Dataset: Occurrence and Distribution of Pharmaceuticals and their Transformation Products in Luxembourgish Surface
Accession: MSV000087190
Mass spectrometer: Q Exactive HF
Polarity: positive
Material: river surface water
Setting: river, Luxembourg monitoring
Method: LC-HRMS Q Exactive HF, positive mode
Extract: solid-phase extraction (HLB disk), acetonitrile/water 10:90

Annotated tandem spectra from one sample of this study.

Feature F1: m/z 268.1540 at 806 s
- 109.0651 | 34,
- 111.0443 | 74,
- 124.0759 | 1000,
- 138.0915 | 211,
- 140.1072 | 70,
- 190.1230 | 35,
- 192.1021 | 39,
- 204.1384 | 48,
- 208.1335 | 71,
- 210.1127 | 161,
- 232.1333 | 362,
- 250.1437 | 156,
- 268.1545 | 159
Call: Ion formula C14H22NO4+; adduct and structure open. (p = 0.99)

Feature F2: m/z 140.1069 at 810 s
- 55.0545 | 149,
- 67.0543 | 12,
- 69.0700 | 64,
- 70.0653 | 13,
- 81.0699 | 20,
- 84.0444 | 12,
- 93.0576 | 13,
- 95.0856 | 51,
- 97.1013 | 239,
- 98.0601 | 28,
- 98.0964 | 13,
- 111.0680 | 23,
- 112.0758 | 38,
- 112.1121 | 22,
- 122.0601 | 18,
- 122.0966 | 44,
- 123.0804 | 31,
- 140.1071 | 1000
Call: Fragment formulas: 122.0966 C8H12N+, 112.0758 C6H10NO+, 97.1013 C7H13+, 95.0856 C7H11+, 69.0700 C5H9+, 55.0545 C4H7+. Ion formula C8H14NO+; adduct and structure open. (p = 1.00)

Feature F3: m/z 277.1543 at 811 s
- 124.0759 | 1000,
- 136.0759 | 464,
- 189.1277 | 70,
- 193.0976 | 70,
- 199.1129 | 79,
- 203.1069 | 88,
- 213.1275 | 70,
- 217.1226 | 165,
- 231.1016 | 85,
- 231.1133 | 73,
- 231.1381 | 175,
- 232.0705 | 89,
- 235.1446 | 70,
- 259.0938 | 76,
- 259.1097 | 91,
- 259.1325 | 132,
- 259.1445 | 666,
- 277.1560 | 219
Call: Best ion formula, uncertain: C15H21N2O3+. This ion alone may not settle the call. (p = 0.83)

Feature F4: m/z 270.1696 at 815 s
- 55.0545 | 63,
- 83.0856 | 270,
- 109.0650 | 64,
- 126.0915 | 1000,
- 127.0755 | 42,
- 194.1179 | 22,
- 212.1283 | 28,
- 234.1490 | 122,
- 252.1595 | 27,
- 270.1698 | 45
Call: Fragment formulas: 126.0915 C7H12NO+, 83.0856 C6H11+. Likely formula C14H23NO4 ([M+H]+, ion C14H24NO4+). (p = 0.76)

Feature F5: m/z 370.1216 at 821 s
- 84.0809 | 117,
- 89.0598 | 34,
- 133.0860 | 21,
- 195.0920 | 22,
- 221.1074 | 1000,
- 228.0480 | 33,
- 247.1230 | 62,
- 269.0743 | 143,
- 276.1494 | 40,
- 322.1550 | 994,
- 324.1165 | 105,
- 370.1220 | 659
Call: Likely formula C19H19N3O3S ([M+H]+, ion C19H20N3O3S+). Class: Benzothiazepines. (p = 0.97).
Candidates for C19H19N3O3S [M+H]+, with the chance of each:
  22% O=C(O)CN1CCN(C2=Nc3ccccc3S(=O)c3ccccc32)CC1 (in silico)
  78% something else

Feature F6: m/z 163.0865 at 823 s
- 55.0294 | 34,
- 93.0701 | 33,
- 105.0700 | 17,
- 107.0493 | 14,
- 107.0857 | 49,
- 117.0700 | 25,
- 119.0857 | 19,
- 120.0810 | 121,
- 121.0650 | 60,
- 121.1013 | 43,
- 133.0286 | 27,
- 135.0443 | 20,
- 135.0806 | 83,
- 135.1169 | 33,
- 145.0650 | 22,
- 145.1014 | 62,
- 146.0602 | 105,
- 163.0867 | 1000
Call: Fragments: 146.0602 C9H8NO+, 120.0810 C8H10N+. Likely formula C9H10N2O ([M+H]+, ion C9H11N2O+). (p = 0.75).
Candidates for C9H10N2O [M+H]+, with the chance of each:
  34% Aminorex, NC1=NCC(c2ccccc2)O1
  21% 1,2,4,5-tetrahydro-2,4-benzodiazepin-3-one, O=C1NCc2ccccc2CN1
  45% something else

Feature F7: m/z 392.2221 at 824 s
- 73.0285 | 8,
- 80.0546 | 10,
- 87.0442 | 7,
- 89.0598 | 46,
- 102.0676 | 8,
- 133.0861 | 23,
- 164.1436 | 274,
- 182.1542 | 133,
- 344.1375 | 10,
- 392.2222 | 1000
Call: Main product ions: 182.1542 C11H20NO+, 164.1436 C11H18N+. Ion formula C25H30NO3+; adduct and structure open. Class: Benzene and substituted derivatives. (p = 1.00)

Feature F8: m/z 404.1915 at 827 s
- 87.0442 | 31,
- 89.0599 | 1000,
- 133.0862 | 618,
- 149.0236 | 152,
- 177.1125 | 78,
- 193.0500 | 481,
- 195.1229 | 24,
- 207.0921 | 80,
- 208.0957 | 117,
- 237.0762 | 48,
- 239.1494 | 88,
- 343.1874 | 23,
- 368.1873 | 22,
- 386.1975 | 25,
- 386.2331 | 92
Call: Likely formula C18H26O9 ([M+NH4]+, ion C18H30NO9+). Class: Benzene and substituted derivatives. (p = 0.91).
Candidates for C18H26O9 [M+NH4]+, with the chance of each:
  13% O=C(O)c1ccccc1C(=O)OCCOCCOCCOCCOCCO (in silico)
  87% something else

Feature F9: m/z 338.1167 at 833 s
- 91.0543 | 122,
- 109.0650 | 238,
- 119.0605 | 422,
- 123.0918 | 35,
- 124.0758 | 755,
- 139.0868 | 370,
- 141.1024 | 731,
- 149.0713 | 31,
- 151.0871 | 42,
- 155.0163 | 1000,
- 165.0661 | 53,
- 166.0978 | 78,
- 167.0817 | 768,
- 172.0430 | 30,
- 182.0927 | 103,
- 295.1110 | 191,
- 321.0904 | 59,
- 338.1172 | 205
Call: Fragment formulas: 167.0817 C8H11N2O2+, 155.0163 C7H7O2S+, 124.0758 C7H10NO+. Level 3: related to the [M+H]+ ion of Gliclazide, Cc1ccc(S(=O)(=O)NC(=O)NN2CC3CCCC3C2)cc1, with +O -H2 (+13.9793 Da). That gives C15H19N3O4S ([M+H]+). Suggests CH2 oxidized to a carbonyl. Treat the relationship as a lead only.

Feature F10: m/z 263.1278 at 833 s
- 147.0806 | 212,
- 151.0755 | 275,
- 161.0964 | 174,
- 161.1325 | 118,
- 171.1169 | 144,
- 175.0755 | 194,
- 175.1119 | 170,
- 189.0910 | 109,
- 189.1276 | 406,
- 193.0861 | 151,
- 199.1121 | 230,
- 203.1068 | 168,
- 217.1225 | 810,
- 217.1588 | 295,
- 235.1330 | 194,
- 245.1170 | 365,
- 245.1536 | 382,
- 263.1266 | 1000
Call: Ion formula C15H19O4+; adduct and structure open. (p = 1.00)

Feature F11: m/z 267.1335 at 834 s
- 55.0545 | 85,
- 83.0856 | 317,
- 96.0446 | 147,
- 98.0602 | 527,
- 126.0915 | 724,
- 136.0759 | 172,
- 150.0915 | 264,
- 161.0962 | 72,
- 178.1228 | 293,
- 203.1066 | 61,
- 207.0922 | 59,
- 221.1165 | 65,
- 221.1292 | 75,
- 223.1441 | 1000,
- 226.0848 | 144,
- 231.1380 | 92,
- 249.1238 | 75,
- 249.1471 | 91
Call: Assigned ions: 223.1441 C12H19N2O2+, 126.0915 C7H12NO+, 98.0602 C5H8NO+, 83.0856 C6H11+. Best ion formula, uncertain: C13H19N2O4+. (p = 0.61)

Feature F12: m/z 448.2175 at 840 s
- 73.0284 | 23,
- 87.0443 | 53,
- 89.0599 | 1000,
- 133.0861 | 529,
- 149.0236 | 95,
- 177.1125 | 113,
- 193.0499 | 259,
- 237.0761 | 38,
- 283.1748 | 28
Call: Main product ions: 133.0861 C6H13O3+, 89.0599 C4H9O2+. Likely formula C20H30O10 ([M+NH4]+, ion C20H34NO10+). Class: Benzene and substituted derivatives. (p = 0.95).
Candidates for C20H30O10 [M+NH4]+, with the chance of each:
  43% O=C(OCCOCCOCCO)c1ccccc1C(=O)OCCOCCOCCO
  6% O=C(OCCOCCOCCO)c1ccc(C(=O)OCCOCCOCCO)cc1
  5% O=C(OCCOCCO)c1ccccc1C(=O)OCCOCCOCCOCCO (in silico)
  46% something else

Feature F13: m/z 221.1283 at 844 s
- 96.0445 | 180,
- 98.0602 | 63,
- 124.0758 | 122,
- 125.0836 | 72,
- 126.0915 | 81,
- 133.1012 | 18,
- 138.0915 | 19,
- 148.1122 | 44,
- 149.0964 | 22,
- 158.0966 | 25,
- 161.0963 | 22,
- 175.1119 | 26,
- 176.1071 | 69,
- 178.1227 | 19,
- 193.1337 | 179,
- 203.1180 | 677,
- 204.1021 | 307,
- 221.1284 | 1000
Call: Likely formula C12H16N2O2 ([M+H]+, ion C12H17N2O2+). (p = 0.87)

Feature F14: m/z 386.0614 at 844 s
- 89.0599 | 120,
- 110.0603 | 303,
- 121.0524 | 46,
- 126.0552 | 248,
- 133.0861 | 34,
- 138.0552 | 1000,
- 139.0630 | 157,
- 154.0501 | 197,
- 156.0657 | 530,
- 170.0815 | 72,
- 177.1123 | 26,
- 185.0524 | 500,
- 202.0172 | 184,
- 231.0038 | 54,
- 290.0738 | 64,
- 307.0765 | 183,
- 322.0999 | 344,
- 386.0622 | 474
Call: Likely formula C15H13F2N3O5S ([M+H]+, ion C15H14F2N3O5S+). Class: Benzimidazoles. (p = 0.94).
Candidates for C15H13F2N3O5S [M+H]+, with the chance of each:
  18% COc1c(CS(=O)(=O)c2nc3ccc(OC(F)F)cc3[nH]2)[nH]ccc1=O (in silico)
  82% something else

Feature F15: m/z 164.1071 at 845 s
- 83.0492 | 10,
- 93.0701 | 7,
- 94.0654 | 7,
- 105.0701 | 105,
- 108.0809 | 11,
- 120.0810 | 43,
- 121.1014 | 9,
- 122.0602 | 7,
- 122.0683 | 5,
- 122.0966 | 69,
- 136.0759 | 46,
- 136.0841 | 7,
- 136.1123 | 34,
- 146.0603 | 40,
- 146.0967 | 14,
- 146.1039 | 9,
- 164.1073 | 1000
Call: Peaks explained: 136.0759 C8H10NO+, 122.0966 C8H12N+, 120.0810 C8H10N+, 105.0701 C8H9+. Ion formula C10H14NO+; adduct and structure open. (p = 1.00)

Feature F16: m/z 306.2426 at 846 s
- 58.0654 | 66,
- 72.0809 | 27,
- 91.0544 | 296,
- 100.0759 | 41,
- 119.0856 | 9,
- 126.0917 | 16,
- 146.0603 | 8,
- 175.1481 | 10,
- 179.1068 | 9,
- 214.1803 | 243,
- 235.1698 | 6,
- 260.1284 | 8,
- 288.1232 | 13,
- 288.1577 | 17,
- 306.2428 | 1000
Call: Ion formula C19H32NO2+; adduct and structure open. (p = 1.00)

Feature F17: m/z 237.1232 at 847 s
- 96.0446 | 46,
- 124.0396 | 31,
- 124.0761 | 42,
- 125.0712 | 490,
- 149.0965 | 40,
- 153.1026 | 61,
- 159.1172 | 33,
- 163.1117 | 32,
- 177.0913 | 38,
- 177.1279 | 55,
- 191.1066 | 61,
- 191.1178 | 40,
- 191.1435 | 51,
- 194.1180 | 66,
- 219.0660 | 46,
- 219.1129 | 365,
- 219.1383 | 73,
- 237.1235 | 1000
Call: Fragment formulas: 219.1129 C12H15N2O2+, 194.1180 C11H16NO2+, 153.1026 C8H13N2O+, 125.0712 C6H9N2O+. Best ion formula, uncertain: C12H17N2O3+. (p = 0.63)

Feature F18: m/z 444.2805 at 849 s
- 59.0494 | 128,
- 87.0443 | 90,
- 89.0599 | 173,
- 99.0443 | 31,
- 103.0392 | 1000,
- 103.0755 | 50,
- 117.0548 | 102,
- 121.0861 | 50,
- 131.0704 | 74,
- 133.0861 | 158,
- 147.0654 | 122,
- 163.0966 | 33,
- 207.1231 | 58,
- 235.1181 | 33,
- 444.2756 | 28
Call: Likely formula C19H38O10 ([M+NH4]+, ion C19H42NO10+). Class: Carboxylic acids and derivatives. (p = 0.98).
Candidates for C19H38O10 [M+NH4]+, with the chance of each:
  16% CC(C)(C)OC(=O)COCCOCCOCCOCCOCCOCCOCO (in silico)
  84% something else

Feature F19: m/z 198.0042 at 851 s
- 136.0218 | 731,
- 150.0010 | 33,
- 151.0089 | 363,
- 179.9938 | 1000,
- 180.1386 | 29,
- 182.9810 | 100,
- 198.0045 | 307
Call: Fragment formulas: 179.9938 C8H6NS2+, 136.0218 C7H6NS+. Likely formula C8H7NOS2 ([M+H]+, ion C8H8NOS2+). Class: Benzothiazoles. (p = 0.89).
Candidates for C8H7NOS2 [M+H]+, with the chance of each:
  21% 2-methylsulfinyl-1,3-benzothiazole, CS(=O)c1nc2ccccc2s1 (in silico)
  79% something else

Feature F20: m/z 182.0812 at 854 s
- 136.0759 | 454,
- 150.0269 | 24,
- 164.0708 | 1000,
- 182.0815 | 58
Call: Likely formula C9H11NO3 ([M+H]+, ion C9H12NO3+). (p = 0.86).
Candidates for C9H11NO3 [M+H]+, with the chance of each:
  13% Tyrosine, NC(Cc1ccc(O)cc1)C(=O)O
  87% something else

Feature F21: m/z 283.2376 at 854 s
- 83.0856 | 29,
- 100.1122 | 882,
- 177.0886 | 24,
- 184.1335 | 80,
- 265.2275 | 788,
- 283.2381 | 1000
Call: Ion formula C16H31N2O2+; adduct and structure open. (p = 0.99)

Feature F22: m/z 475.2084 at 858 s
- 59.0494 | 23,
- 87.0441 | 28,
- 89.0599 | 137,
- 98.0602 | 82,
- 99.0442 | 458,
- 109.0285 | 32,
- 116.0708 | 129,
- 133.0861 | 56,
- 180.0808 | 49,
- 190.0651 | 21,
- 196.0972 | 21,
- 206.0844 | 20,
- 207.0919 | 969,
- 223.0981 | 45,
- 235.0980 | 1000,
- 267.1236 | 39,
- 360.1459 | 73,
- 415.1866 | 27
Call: Main product ions: 360.1459 C20H18N5O2+, 235.0980 C14H11N4+, 207.0919 C14H11N2+, 116.0708 C5H10NO2+, 99.0442 C5H7O2+, 98.0602 C5H8NO+. Likely formula C25H26N6O4 ([M+H]+, ion C25H27N6O4+). (p = 0.94)

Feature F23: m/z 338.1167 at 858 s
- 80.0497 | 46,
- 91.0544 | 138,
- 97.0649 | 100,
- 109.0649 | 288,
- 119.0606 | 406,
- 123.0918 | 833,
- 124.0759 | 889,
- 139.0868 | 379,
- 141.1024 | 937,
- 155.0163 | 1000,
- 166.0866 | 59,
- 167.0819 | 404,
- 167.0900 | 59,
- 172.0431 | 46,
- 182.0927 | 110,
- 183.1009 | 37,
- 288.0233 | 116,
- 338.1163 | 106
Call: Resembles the [M+H]+ spectrum of Gliclazide (Cc1ccc(S(=O)(=O)NC(=O)NN2CC3CCCC3C2)cc1, m/z 324.1376); the precursor differs by +O -H2. That gives C15H19N3O4S ([M+H]+). Treat the relationship as a lead only.

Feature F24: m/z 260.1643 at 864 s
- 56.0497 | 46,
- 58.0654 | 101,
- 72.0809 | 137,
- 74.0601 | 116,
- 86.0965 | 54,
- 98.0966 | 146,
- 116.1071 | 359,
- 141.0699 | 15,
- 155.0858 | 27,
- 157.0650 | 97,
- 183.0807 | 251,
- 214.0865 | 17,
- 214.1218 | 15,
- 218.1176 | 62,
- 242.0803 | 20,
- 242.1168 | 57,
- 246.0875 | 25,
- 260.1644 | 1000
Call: Peaks explained: 183.0807 C13H11O+, 116.1071 C6H14NO+, 98.0966 C6H12N+, 72.0809 C4H10N+. Likely formula C16H21NO2 ([M+H]+, ion C16H22NO2+). Class: Naphthalenes. (p = 0.99)

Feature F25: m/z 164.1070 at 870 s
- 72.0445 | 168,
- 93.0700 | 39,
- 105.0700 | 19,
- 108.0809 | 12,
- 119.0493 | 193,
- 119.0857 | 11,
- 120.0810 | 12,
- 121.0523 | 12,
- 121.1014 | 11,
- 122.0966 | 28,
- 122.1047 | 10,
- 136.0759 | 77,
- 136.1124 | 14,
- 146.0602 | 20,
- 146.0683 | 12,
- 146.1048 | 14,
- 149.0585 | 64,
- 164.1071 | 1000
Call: Fragments: 136.0759 C8H10NO+, 119.0493 C8H7O+, 93.0700 C7H9+, 72.0445 C3H6NO+. Likely formula C10H13NO ([M+H]+, ion C10H14NO+). (p = 0.97)

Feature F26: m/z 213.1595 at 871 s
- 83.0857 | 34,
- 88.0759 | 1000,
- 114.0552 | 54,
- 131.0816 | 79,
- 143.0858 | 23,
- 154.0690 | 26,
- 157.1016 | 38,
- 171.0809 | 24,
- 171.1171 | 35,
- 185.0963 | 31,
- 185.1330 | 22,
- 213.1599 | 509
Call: Likely formula C11H20N2O2 ([M+H]+, ion C11H21N2O2+). Class: Oxazinanes. (p = 0.95).
Candidates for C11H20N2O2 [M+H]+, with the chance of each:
  39% N-cyclohexylmorpholine-4-carboxamide, O=C(NC1CCCCC1)N1CCOCC1
  61% something else

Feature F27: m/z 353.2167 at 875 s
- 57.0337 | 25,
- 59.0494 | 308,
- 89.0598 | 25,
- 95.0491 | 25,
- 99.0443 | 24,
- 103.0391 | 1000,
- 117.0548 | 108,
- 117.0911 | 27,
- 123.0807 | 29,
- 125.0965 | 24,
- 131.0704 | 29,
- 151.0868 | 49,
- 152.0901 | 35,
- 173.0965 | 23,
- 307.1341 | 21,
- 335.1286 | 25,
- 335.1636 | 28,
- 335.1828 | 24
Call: Fragments: 117.0548 C5H9O3+, 103.0391 C4H7O3+, 59.0494 C3H7O+. Ion formula C16H33O8+; adduct and structure open. (p = 0.99)

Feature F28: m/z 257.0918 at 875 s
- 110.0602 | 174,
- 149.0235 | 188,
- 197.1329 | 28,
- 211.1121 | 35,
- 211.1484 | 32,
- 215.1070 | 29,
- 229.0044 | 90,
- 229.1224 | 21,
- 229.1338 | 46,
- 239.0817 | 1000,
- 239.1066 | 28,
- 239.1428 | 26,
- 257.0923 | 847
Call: Likely formula C14H12N2O3 ([M+H]+, ion C14H13N2O3+). (p = 0.96)

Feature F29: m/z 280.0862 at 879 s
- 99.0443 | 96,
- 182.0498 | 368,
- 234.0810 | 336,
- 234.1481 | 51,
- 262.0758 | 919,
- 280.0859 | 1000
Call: Likely formula C11H13N5O2S ([M+H]+, ion C11H14N5O2S+). Class: Imidazopyrimidines. (p = 0.99).
Candidates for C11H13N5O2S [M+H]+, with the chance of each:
  22% CSc1nc(NCC=C(C)C(=O)O)c2[nH]cnc2n1 (in silico)
  78% something else
